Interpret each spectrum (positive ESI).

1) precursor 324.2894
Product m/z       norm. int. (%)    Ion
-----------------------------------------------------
62.061            100               C2H8NO+
67.055            7                 C5H7+
81.070            10                C6H9+
95.086            10                C7H11+
109.101           6                 C8H13+
324.290           19                C20H38NO2+ precursor
[M+H]+ of NAE 18:2, C20H37NO2. Estimated probability 0.99. tR 7.0 min.

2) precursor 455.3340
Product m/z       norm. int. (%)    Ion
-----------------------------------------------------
115.037           44                C3H8NaO3+
363.286           3                 C21H40NaO3+ (C3H8O3 lost)
455.335           100               C24H48NaO6+ precursor
Likely formula C24H48O6 ([M+Na]+, ion C24H48NaO6+). Likely class: Fatty Acyls. Estimated probability 1.00. tR 7.0 min.

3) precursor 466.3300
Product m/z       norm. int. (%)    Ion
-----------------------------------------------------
84.081            5                 C5H10N+
294.315           100               C20H40N+
312.326           48                C20H42NO+
448.317           15                C23H47NO5P+ (H2O lost)
466.328           15                C23H49NO6P+ precursor
Likely formula C23H48NO6P ([M+H]+, ion C23H49NO6P+). Likely class: Glycerophospholipids. Estimated probability 0.96. tR 7.0 min.

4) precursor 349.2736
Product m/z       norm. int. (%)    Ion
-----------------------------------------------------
71.101            5
81.070            6                 C6H9+
83.086            8                 C6H11+
91.912            8
95.086            12                C7H11+
107.086           7                 C8H11+
119.086           7                 C9H11+
123.080           27                C8H11O+
135.117           8                 C10H15+
145.820           5
149.132           6                 C11H17+
161.133           7                 C12H17+
179.143           13                C12H19O+
203.820           6
231.217           6
238.883           6
261.220           12
279.232           7                 C18H31O2+ (C4H6O lost)
293.210           11
331.261           11
349.273           100               C22H37O3+ precursor
Ion formula C22H37O3+; adduct and structure open. Estimated probability 0.98. tR 7.0 min.
Possible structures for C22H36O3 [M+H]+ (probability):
  16b,19-Kauranediol 19-acetate, CC(=O)OCC1(C)CCCC2(C)C1CCC13CC(CCC12)C(C)(O)C3 0.06
  CC(=O)OCCC(C)CCC1(C)C(C)CCC2(C)C(C=O)=CCCC21 0.05
  6-Acetyllarixol, C=CC(C)(O)CCC1C(=C)CC(OC(C)=O)C2C(C)(C)CCCC12C 0.05
  C=C(C)CC=CC1OC(C)(CC(=C)C(C)CC=CC(O)CO)CC1C (in silico) 0.03
  none of these 0.81

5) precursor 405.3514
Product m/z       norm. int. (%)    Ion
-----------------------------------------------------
81.070            12                C6H9+
95.086            26                C7H11+
107.085           13                C8H11+
109.101           33                C8H13+
119.086           12                C9H11+
121.101           17                C9H13+
123.117           16                C9H15+
133.101           19                C10H13+
135.117           7                 C10H15+
145.101           12                C11H13+
149.132           12                C11H17+
159.117           12                C12H15+
163.148           7                 C12H19+
187.148           15                C14H19+
189.164           13                C14H21+
199.149           12                C15H19+
201.163           37                C15H21+
203.179           13                C15H23+
215.180           13                C16H23+
227.179           16                C17H23+
281.226           13                C21H29+
405.352           100               C30H45+ precursor
Ion formula C30H45+; adduct and structure open. Estimated probability 0.98. tR 7.0 min.

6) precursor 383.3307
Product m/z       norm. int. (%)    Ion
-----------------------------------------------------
81.070            45                C6H9+
95.086            65                C7H11+
105.069           10                C8H9+
107.085           41                C8H11+
109.101           25                C8H13+
121.101           34                C9H13+
123.117           20                C9H15+
133.101           12                C10H13+
135.117           32                C10H15+
137.133           10                C10H17+
147.117           19                C11H15+
149.133           45                C11H17+
161.133           42                C12H17+
163.148           45                C12H19+
175.148           39                C13H19+
177.164           25                C13H21+
189.164           20                C14H21+
203.179           26                C15H23+
215.179           26                C16H23+
229.195           20                C17H25+
365.320           27                C27H41+ (H2O lost)
383.330           100               C27H43O+ precursor
Ion formula C27H43O+; adduct and structure open. Likely class: Steroids and steroid derivatives. Estimated probability 1.00. tR 7.0 min.

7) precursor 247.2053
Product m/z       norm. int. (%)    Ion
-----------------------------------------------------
81.070            8                 C6H9+
93.070            8                 C7H9+
95.086            11                C7H11+
105.070           4                 C8H9+
107.086           11                C8H11+
109.101           7                 C8H13+
119.085           6                 C9H11+
121.101           10                C9H13+
124.087           10
133.101           12                C10H13+
135.117           8                 C10H15+
145.101           6                 C11H13+
147.117           6                 C11H15+
159.117           9                 C12H15+ (C5H12O lost)
173.133           11                C13H17+ (C4H10O lost)
187.148           7                 C14H19+ (C3H8O lost)
189.164           16                C14H21+ (C3H6O lost)
229.195           100               C17H25+ (H2O lost)
230.199           6
247.206           42                C17H27O+ precursor
Ion formula C17H27O+; adduct and structure open. Estimated probability 1.00. tR 7.0 min.
Possible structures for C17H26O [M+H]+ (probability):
  CC(=O)CC1(C)C2CC3(CC=C2C)C(C)CCC13 0.13
  CCC=CCC=CCC=CCC=CCCC(C)=O (in silico) 0.03
  none of these 0.84

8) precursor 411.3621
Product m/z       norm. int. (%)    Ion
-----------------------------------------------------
81.070            67                C6H9+
93.070            27                C7H9+
95.086            89                C7H11+
107.086           50                C8H11+
109.101           95                C8H13+
119.086           27                C9H11+
121.101           87                C9H13+
123.117           98                C9H15+
133.101           23                C10H13+
135.117           69                C10H15+
147.117           24                C11H15+
149.132           46                C11H17+
161.133           36                C12H17+
163.148           44                C12H19+
175.148           46                C13H19+
177.164           88                C13H21+
187.148           21                C14H19+
189.164           55                C14H21+
191.179           45                C14H23+
203.179           45                C15H23+
393.351           21                C29H45+ (H2O lost)
411.363           100               C29H47O+ precursor
Ion formula C29H47O+; adduct and structure open. Likely class: Prenol lipids. Estimated probability 1.00. tR 7.0 min.

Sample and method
Organism or sample type: Mus musculus
MS platform: Q Exactive
Study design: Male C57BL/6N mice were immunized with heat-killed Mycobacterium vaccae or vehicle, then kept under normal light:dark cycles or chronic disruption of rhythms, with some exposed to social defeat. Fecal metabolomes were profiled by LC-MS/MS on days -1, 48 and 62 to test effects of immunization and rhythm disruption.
Setting: chronic disruption of rhythms
Social defeat: SHC
Treatment: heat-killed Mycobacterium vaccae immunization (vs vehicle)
Time: day 62
Strain: C57BL/6N
Material: feces
Latitude and longitude as deposited: 40.10 N, 107.25 W
Method: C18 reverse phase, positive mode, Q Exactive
Dataset: ONR Primary - Stool
